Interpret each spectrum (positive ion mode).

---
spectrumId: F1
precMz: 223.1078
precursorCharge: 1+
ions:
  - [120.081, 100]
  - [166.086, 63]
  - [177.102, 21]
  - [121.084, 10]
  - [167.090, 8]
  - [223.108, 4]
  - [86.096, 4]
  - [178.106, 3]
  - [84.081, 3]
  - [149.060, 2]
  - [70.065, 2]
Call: [M+H]+ of Glycyl-L-phenylalanine (C11H14N2O3); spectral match. c1ccccc1CC(NC(=O)CN)C(=O)O. Belongs to Carboxylic acids and derivatives. RT 60 s.
Peak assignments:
m/z 223.108 C11H15N2O3+ (precursor)
m/z 177.102 C10H13N2O+
m/z 166.086 C9H12NO2+ (piece *NC(Cc1ccccc1)C(=O)O)
m/z 149.060 C9H9O2+ (piece *C(Cc1ccccc1)C(=O)O)
m/z 120.081 C8H10N+ phenylalanine immonium

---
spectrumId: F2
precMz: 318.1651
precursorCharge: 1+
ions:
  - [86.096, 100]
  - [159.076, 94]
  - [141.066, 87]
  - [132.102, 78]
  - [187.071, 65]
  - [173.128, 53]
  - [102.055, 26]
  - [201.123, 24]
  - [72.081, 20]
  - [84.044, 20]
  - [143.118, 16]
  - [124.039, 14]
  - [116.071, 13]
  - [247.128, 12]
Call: Ion C13H24N3O6+, likely [M+H]+ of C13H23N3O6; structure open. RT 61 s.
Peak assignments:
m/z 247.128 C10H19N2O5+
m/z 201.123 C9H17N2O3+
m/z 187.071 C7H11N2O4+
m/z 173.128 C8H17N2O2+
m/z 159.076 C6H11N2O3+
m/z 143.118 C7H15N2O+
m/z 141.066 C6H9N2O2+
m/z 132.102 C6H14NO2+
m/z 124.039 C6H6NO2+
m/z 116.071 C5H10NO2+
m/z 102.055 C4H8NO2+
m/z 86.096 C5H12N+
m/z 84.044 C4H6NO+
m/z 72.081 C4H10N+

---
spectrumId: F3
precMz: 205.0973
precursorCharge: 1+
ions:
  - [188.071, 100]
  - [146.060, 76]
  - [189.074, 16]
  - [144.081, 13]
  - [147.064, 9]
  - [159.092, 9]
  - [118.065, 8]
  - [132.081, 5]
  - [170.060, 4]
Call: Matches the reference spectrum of Tryptophan. Formula C11H12N2O2, ion [M+H]+, structure NC(Cc1c[nH]c2ccccc12)C(=O)O. Could also be O=C(O)CNCc1c[nH]c2ccccc12. Compound class: Indoles and derivatives. RT 62 s.
Peak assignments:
m/z 188.071 C11H10NO2+
m/z 170.060 C11H8NO+
m/z 159.092 C10H11N2+
m/z 146.060 C9H8NO+
m/z 144.081 C10H10N+
m/z 132.081 C9H10N+
m/z 118.065 C8H8N+

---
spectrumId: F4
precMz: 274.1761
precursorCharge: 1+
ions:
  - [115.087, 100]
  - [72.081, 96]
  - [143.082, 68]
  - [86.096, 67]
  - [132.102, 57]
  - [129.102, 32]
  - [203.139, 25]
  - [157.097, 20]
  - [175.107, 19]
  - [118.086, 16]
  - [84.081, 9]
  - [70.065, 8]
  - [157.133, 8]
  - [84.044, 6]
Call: Ion C12H24N3O4+, likely [M+H]+ of C12H23N3O4; structure open. RT 63 s.
Peak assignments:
m/z 203.139 C9H19N2O3+
m/z 175.107 C7H15N2O3+
m/z 157.133 C8H17N2O+
m/z 157.097 C7H13N2O2+
m/z 143.082 C6H11N2O2+
m/z 132.102 C6H14NO2+
m/z 129.102 C6H13N2O+
m/z 118.086 C5H12NO2+
m/z 115.087 C5H11N2O+
m/z 86.096 C5H12N+
m/z 84.081 C5H10N+
m/z 84.044 C4H6NO+
m/z 72.081 C4H10N+
m/z 70.065 C4H8N+

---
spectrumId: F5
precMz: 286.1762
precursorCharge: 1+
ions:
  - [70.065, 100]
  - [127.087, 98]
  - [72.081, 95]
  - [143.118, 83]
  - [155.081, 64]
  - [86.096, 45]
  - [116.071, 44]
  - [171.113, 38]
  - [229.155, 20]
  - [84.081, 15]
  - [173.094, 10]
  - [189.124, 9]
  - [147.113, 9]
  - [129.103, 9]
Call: Ion C13H24N3O4+, likely [M+H]+ of C13H23N3O4; structure open. Likely class: Carboxylic acids and derivatives. RT 67 s.
Peak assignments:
m/z 229.155 C11H21N2O3+
m/z 189.124 C8H17N2O3+
m/z 171.113 C8H15N2O2+
m/z 155.081 C7H11N2O2+
m/z 147.113 C6H15N2O2+
m/z 143.118 C7H15N2O+
m/z 129.103 C6H13N2O+
m/z 127.087 C6H11N2O+
m/z 116.071 C5H10NO2+
m/z 86.096 C5H12N+
m/z 84.081 C5H10N+
m/z 72.081 C4H10N+
m/z 70.065 C4H8N+

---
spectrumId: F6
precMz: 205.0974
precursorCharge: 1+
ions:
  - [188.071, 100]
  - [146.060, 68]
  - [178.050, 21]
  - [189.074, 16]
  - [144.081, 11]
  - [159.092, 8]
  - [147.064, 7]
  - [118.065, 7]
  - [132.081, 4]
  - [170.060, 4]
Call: [M+H]+ of Tryptophan (C11H12N2O2); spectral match. NC(Cc1c[nH]c2ccccc12)C(=O)O Could also be O=C(O)CNCc1c[nH]c2ccccc12. Class: Organoheterocyclic compounds / Indoles and derivatives. RT 73 s.
Peak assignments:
m/z 188.071 C11H10NO2+
m/z 170.060 C11H8NO+
m/z 159.092 C10H11N2+
m/z 146.060 C9H8NO+
m/z 144.081 C10H10N+
m/z 132.081 C9H10N+
m/z 118.065 C8H8N+

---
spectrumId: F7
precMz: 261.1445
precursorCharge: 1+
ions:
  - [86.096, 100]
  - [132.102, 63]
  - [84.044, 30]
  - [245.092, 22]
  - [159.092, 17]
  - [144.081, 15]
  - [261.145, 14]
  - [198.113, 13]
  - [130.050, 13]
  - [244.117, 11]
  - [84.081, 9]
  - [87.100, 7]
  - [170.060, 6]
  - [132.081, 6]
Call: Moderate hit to gamma-Glutamylleucine, CC(C)CC(NC(=O)CCC(N)C(=O)O)C(=O)O; C11H20N2O5 as [M+H]+. The formula is firmer than the structure. Belongs to Organic acids and derivatives / Carboxylic acids and derivatives. RT 75 s.
Peak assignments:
m/z 261.145 C11H21N2O5+ (precursor)
m/z 244.117 C11H18NO5+
m/z 198.113 C10H16NO3+
m/z 132.102 C6H14NO2+
m/z 130.050 C5H8NO3+
m/z 86.096 C5H12N+
m/z 84.044 C4H6NO+

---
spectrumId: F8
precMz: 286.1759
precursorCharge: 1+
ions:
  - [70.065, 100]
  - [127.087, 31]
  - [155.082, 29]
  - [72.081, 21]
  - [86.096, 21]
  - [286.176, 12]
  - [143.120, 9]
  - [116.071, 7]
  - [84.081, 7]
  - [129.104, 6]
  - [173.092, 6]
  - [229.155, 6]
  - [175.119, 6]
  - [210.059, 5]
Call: Ion C13H24N3O4+, likely [M+H]+ of C13H23N3O4; structure open. RT 81 s.
Ranked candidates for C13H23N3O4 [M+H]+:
Gly-Pro-Ile, CCC(C)C(NC(=O)C1CCCN1C(=O)CN)C(=O)O, p=0.16
Gly-Pro-Leu, CC(C)CC(NC(=O)C1CCCN1C(=O)CN)C(=O)O, p=0.10
not listed, p=0.74
Peak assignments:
m/z 286.176 C13H24N3O4+ (precursor)
m/z 229.155 C11H21N2O3+
m/z 173.092 C7H13N2O3+
m/z 155.082 C7H11N2O2+
m/z 127.087 C6H11N2O+
m/z 116.071 C5H10NO2+
m/z 86.096 C5H12N+
m/z 84.081 C5H10N+
m/z 72.081 C4H10N+
m/z 70.065 C4H8N+

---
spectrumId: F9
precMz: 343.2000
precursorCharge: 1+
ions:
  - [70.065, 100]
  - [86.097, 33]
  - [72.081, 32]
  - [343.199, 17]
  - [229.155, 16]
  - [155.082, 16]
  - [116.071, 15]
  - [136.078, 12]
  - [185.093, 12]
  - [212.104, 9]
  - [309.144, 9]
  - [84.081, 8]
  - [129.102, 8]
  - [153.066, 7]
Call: Ion C15H27N4O5+, likely [M+H]+ of C15H26N4O5; structure open. RT 83 s.
Peak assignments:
m/z 343.199 C15H27N4O5+ (precursor)
m/z 229.155 C11H21N2O3+
m/z 212.104 C9H14N3O3+
m/z 185.093 C8H13N2O3+
m/z 155.082 C7H11N2O2+
m/z 153.066 C7H9N2O2+
m/z 129.102 C6H13N2O+
m/z 116.071 C5H10NO2+
m/z 86.097 C5H12N+
m/z 84.081 C5H10N+
m/z 72.081 C4H10N+
m/z 70.065 C4H8N+

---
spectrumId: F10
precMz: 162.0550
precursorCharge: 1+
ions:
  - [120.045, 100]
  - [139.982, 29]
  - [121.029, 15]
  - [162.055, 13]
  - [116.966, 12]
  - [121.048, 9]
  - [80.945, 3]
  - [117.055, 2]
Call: Ion formula C9H8NO2+; adduct and structure open. May be an in-source fragment. RT 88 s.
Peak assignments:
m/z 162.055 C9H8NO2+ (precursor)
m/z 121.029 C7H5O2+
m/z 120.045 C7H6NO+

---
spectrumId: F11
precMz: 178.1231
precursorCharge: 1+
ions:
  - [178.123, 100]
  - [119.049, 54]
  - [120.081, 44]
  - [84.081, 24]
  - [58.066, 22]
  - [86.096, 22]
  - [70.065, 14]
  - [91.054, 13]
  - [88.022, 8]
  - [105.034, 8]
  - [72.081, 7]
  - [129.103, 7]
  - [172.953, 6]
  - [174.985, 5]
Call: Ion formula C11H16NO+; adduct and structure open. RT 94 s.
Ranked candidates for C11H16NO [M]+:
trimethyl(phenacyl)azanium, C[N+](C)(C)CC(=O)c1ccccc1, p=0.39
not listed, p=0.61
Peak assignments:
m/z 178.123 C11H16NO+ (precursor)
m/z 120.081 C8H10N+
m/z 119.049 C8H7O+
m/z 105.034 C7H5O+
m/z 91.054 C7H7+
m/z 86.096 C5H12N+
m/z 84.081 C5H10N+
m/z 72.081 C4H10N+
m/z 70.065 C4H8N+
m/z 58.066 C3H8N+

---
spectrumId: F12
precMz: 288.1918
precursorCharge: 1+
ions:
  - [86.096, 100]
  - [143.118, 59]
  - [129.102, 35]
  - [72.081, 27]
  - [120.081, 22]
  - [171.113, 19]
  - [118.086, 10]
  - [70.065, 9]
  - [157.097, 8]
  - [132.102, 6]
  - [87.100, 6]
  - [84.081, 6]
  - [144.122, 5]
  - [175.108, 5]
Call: Ion C13H26N3O4+, likely [M+H]+ of C13H25N3O4; structure open. RT 107 s.
Ranked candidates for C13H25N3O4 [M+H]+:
Gly-Ile-Val, CCC(C)C(NC(=O)CN)C(=O)NC(C(=O)O)C(C)C, p=0.23
Gly-Leu-Val, CC(C)CC(NC(=O)CN)C(=O)NC(C(=O)O)C(C)C, p=0.07
not listed, p=0.70
Peak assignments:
m/z 175.108 C7H15N2O3+
m/z 171.113 C8H15N2O2+
m/z 157.097 C7H13N2O2+
m/z 143.118 C7H15N2O+
m/z 132.102 C6H14NO2+
m/z 129.102 C6H13N2O+
m/z 120.081 C8H10N+
m/z 118.086 C5H12NO2+
m/z 86.096 C5H12N+
m/z 84.081 C5H10N+
m/z 72.081 C4H10N+
m/z 70.065 C4H8N+

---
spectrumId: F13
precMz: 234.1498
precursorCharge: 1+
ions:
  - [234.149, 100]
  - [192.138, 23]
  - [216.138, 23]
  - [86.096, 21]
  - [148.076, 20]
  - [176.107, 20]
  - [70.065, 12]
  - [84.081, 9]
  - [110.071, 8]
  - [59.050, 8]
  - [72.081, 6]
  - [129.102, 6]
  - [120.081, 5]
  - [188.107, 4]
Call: Ion formula C14H20NO2+; adduct and structure open. RT 120 s.
Peak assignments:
m/z 234.149 C14H20NO2+ (precursor)
m/z 216.138 C14H18NO+
m/z 192.138 C12H18NO+
m/z 188.107 C12H14NO+
m/z 176.107 C11H14NO+
m/z 148.076 C9H10NO+
m/z 120.081 C8H10N+
m/z 86.096 C5H12N+
m/z 84.081 C5H10N+
m/z 72.081 C4H10N+
m/z 70.065 C4H8N+
m/z 59.050 C3H7O+

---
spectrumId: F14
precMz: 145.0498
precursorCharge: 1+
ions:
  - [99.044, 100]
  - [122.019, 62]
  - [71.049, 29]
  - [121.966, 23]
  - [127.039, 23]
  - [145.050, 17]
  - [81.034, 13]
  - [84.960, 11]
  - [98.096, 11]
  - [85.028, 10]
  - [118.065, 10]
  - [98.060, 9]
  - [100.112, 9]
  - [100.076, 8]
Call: Ion formula C6H9O4+; adduct and structure open. RT 128 s.
Peak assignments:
m/z 145.050 C6H9O4+ (precursor)
m/z 127.039 C6H7O3+
m/z 99.044 C5H7O2+
m/z 85.028 C4H5O2+
m/z 81.034 C5H5O+
m/z 71.049 C4H7O+

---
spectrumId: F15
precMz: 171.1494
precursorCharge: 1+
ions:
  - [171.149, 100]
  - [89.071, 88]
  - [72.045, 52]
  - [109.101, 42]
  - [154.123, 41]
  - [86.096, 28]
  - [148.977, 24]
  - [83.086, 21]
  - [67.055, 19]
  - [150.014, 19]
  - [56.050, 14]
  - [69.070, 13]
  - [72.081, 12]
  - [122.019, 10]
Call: Ion C9H19N2O+, likely [M+H]+ of C9H18N2O; structure open. RT 134 s.
Peak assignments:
m/z 171.149 C9H19N2O+ (precursor)
m/z 154.123 C9H16NO+
m/z 109.101 C8H13+
m/z 89.071 C3H9N2O+
m/z 86.096 C5H12N+
m/z 83.086 C6H11+
m/z 72.081 C4H10N+
m/z 72.045 C3H6NO+
m/z 69.070 C5H9+
m/z 67.055 C5H7+
m/z 56.050 C3H6N+

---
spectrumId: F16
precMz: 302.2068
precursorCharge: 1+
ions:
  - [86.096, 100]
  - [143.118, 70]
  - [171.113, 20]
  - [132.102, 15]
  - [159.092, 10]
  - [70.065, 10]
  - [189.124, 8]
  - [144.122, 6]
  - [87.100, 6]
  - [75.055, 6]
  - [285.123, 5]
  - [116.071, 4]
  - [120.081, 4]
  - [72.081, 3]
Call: Ion C14H28N3O4+, likely [M+H]+ of C14H27N3O4; structure open. RT 137 s.
Ranked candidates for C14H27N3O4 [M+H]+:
Gly-Ile-Ile, CCC(C)C(NC(=O)C(NC(=O)CN)C(C)CC)C(=O)O, p=0.17
Gly-Leu-Ile, CCC(C)C(NC(=O)C(CC(C)C)NC(=O)CN)C(=O)O, p=0.05
Gly-Ile-Leu, CCC(C)C(NC(=O)CN)C(=O)NC(CC(C)C)C(=O)O, p=0.04
not listed, p=0.74
Peak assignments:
m/z 189.124 C8H17N2O3+
m/z 171.113 C8H15N2O2+
m/z 159.092 C10H11N2+
m/z 143.118 C7H15N2O+
m/z 132.102 C6H14NO2+
m/z 86.096 C5H12N+
m/z 75.055 C2H7N2O+
m/z 70.065 C4H8N+

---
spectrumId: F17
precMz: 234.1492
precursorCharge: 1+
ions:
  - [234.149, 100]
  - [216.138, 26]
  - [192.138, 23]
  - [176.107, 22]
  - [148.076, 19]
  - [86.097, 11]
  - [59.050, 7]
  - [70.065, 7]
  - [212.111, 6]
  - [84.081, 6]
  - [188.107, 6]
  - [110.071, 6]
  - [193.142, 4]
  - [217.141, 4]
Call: Ion formula C14H20NO2+; adduct and structure open. RT 138 s.
Peak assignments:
m/z 234.149 C14H20NO2+ (precursor)
m/z 216.138 C14H18NO+
m/z 192.138 C12H18NO+
m/z 188.107 C12H14NO+
m/z 176.107 C11H14NO+
m/z 148.076 C9H10NO+
m/z 86.097 C5H12N+
m/z 84.081 C5H10N+
m/z 70.065 C4H8N+
m/z 59.050 C3H7O+

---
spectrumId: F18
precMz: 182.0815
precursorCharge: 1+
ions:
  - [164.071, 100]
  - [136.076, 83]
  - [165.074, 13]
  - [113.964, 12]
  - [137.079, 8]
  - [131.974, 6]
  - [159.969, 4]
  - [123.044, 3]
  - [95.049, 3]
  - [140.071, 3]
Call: Ion formula C9H12NO3+; adduct and structure open. RT 144 s.
Peak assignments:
m/z 164.071 C9H10NO2+
m/z 136.076 C8H10NO+

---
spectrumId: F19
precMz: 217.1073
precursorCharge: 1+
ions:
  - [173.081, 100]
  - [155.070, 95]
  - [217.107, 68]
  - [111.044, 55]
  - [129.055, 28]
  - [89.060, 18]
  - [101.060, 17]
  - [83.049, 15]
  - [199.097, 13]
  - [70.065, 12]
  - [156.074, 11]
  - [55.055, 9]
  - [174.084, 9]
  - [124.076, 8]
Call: Not annotated. RT 144 s.

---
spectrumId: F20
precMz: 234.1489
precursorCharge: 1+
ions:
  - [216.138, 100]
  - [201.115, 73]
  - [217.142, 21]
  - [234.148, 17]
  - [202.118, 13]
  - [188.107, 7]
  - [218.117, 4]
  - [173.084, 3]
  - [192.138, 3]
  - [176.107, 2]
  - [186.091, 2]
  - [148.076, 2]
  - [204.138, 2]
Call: Ion formula C14H20NO2+; adduct and structure open. Likely class: Indoles and derivatives. RT 159 s.
Peak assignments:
m/z 234.148 C14H20NO2+ (precursor)
m/z 216.138 C14H18NO+
m/z 201.115 C13H15NO+•
m/z 188.107 C12H14NO+

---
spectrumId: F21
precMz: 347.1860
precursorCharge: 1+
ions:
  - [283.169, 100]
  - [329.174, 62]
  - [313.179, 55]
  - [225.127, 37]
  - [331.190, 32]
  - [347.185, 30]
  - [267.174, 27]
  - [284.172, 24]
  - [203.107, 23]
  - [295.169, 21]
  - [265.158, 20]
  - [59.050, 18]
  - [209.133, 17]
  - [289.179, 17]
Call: Ion formula C20H27O5+; adduct and structure open. RT 173 s.
Peak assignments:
m/z 347.185 C20H27O5+ (precursor)
m/z 329.174 C20H25O4+
m/z 289.179 C18H25O3+
m/z 283.169 C19H23O2+
m/z 267.174 C19H23O+
m/z 265.158 C19H21O+
m/z 225.127 C16H17O+
m/z 209.133 C16H17+
m/z 203.107 C13H15O2+
m/z 59.050 C3H7O+

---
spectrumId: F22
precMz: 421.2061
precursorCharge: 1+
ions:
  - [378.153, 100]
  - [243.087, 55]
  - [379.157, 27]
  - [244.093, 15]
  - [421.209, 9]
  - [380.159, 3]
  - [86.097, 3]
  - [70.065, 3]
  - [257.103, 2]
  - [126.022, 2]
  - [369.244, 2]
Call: Unknown. RT 184 s.

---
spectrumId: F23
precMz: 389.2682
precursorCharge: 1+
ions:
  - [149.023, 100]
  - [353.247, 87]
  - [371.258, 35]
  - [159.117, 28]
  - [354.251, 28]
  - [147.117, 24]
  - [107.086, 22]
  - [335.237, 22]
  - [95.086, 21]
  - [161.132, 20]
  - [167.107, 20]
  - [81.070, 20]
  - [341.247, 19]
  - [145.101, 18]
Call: Ion formula C24H37O4+; adduct and structure open. RT 185 s.
Peak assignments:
m/z 371.258 C24H35O3+
m/z 353.247 C24H33O2+
m/z 341.247 C23H33O2+
m/z 335.237 C24H31O+
m/z 167.107 C10H15O2+
m/z 161.132 C12H17+
m/z 159.117 C12H15+
m/z 149.023 C8H5O3+
m/z 147.117 C11H15+
m/z 145.101 C11H13+
m/z 107.086 C8H11+
m/z 95.086 C7H11+
m/z 81.070 C6H9+

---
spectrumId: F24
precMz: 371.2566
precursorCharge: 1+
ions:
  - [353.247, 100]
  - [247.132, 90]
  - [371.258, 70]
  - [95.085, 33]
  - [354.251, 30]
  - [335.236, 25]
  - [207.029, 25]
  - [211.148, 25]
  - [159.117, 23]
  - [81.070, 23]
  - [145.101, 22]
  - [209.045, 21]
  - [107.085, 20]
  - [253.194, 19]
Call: Precursor ion composition C24H35O3+; no structure assigned. May be an in-source fragment of F23. RT 185 s.
Peak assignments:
m/z 371.258 C24H35O3+ (precursor)
m/z 353.247 C24H33O2+
m/z 335.236 C24H31O+
m/z 253.194 C19H25+
m/z 247.132 C15H19O3+
m/z 211.148 C16H19+
m/z 159.117 C12H15+
m/z 145.101 C11H13+
m/z 107.085 C8H11+
m/z 95.085 C7H11+
m/z 81.070 C6H9+

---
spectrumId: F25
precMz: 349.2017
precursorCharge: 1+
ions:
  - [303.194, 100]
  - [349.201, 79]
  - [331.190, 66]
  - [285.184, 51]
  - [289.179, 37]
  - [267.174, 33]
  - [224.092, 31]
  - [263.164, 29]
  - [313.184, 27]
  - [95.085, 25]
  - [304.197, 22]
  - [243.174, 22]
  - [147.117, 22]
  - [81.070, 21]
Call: Ion C20H29O5+, likely [M+H]+ of C20H28O5; structure open. RT 186 s.
Peak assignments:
m/z 349.201 C20H29O5+ (precursor)
m/z 331.190 C20H27O4+
m/z 303.194 C19H27O3+
m/z 289.179 C18H25O3+
m/z 285.184 C19H25O2+
m/z 267.174 C19H23O+
m/z 263.164 C16H23O3+
m/z 243.174 C17H23O+
m/z 147.117 C11H15+
m/z 95.085 C7H11+
m/z 81.070 C6H9+

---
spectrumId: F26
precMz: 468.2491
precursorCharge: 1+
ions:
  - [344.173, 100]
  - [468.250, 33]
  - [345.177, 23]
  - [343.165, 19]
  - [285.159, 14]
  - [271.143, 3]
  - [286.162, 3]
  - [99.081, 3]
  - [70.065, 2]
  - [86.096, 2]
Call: No confident match or formula. RT 186 s.

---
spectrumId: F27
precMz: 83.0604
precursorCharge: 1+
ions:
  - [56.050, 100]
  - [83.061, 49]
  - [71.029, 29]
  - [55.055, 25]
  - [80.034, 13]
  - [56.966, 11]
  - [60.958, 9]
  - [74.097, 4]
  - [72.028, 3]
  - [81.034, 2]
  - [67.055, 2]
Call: Ion C4H7N2+, likely [M+H]+ of C4H6N2; structure open. RT 189 s.
Ranked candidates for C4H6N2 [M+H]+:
Fomepizole, Cc1cn[nH]c1, p=0.29
4-methylimidazole, Cc1cnc[nH]1, p=0.06
not listed, p=0.65
Peak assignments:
m/z 83.061 C4H7N2+ (precursor)
m/z 56.050 C3H6N+

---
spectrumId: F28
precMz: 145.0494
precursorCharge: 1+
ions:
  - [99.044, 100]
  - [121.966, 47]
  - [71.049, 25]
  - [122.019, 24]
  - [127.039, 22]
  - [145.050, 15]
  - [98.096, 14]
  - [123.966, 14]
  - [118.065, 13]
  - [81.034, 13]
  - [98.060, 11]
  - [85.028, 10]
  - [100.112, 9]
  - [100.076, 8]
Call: Ion formula C6H9O4+; adduct and structure open. RT 195 s.
Peak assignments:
m/z 145.050 C6H9O4+ (precursor)
m/z 127.039 C6H7O3+
m/z 99.044 C5H7O2+
m/z 85.028 C4H5O2+
m/z 81.034 C5H5O+
m/z 71.049 C4H7O+

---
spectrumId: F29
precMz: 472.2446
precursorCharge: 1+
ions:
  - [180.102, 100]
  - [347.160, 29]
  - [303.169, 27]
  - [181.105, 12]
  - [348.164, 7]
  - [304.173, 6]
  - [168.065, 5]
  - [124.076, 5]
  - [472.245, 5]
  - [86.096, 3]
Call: Unassigned. RT 196 s.

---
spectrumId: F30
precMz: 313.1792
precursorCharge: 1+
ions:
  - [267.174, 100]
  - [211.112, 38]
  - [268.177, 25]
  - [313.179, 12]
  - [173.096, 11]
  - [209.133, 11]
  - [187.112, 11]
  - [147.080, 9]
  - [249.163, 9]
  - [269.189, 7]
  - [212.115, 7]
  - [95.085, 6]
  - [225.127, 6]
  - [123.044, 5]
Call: Ion formula C20H25O3+; adduct and structure open. RT 198 s.
Peak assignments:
m/z 313.179 C20H25O3+ (precursor)
m/z 269.189 C19H25O+
m/z 267.174 C19H23O+
m/z 249.163 C19H21+
m/z 225.127 C16H17O+
m/z 211.112 C15H15O+
m/z 209.133 C16H17+
m/z 187.112 C13H15O+
m/z 173.096 C12H13O+
m/z 147.080 C10H11O+
m/z 123.044 C7H7O2+
m/z 95.085 C7H11+

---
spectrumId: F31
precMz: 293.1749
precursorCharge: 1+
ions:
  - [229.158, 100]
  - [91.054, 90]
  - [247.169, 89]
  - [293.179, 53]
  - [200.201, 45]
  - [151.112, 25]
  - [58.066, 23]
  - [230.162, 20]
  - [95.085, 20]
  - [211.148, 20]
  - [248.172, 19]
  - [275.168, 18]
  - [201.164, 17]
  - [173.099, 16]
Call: Ion formula C17H25O4+; adduct and structure open. RT 203 s.
Peak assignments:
m/z 247.169 C16H23O2+
m/z 229.158 C16H21O+
m/z 211.148 C16H19+
m/z 201.164 C15H21+
m/z 151.112 C10H15O+
m/z 95.085 C7H11+
m/z 91.054 C7H7+

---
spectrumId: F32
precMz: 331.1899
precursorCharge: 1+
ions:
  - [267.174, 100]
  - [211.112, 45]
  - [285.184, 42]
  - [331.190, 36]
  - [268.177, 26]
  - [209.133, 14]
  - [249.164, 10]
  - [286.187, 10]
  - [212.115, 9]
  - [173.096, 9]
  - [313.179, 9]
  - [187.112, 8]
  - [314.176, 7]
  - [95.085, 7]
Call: Ion formula C20H27O4+; adduct and structure open. Likely class: Prenol lipids. RT 209 s.
Peak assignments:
m/z 331.190 C20H27O4+ (precursor)
m/z 313.179 C20H25O3+
m/z 285.184 C19H25O2+
m/z 267.174 C19H23O+
m/z 249.164 C19H21+
m/z 211.112 C15H15O+
m/z 209.133 C16H17+
m/z 187.112 C13H15O+
m/z 173.096 C12H13O+
m/z 95.085 C7H11+

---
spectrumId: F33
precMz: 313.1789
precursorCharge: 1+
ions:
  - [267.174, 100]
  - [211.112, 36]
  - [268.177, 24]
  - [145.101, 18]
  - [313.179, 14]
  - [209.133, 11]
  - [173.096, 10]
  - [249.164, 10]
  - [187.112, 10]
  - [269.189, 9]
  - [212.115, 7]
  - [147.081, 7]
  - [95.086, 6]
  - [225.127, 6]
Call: Ion formula C20H25O3+; adduct and structure open. RT 209 s.
Peak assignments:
m/z 313.179 C20H25O3+ (precursor)
m/z 269.189 C19H25O+
m/z 267.174 C19H23O+
m/z 249.164 C19H21+
m/z 225.127 C16H17O+
m/z 211.112 C15H15O+
m/z 209.133 C16H17+
m/z 187.112 C13H15O+
m/z 173.096 C12H13O+
m/z 147.081 C10H11O+
m/z 145.101 C11H13+
m/z 95.086 C7H11+

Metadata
Organism or sample type: Mus musculus
Acquired on: Q Exactive
Health: healthy
Medium: high-fat diet
Time: age 15 weeks
Treatment: air (control)
Method: RPLC positive mode Q Exactive
Genotype: Ldlr knockout
Material: feces
Project: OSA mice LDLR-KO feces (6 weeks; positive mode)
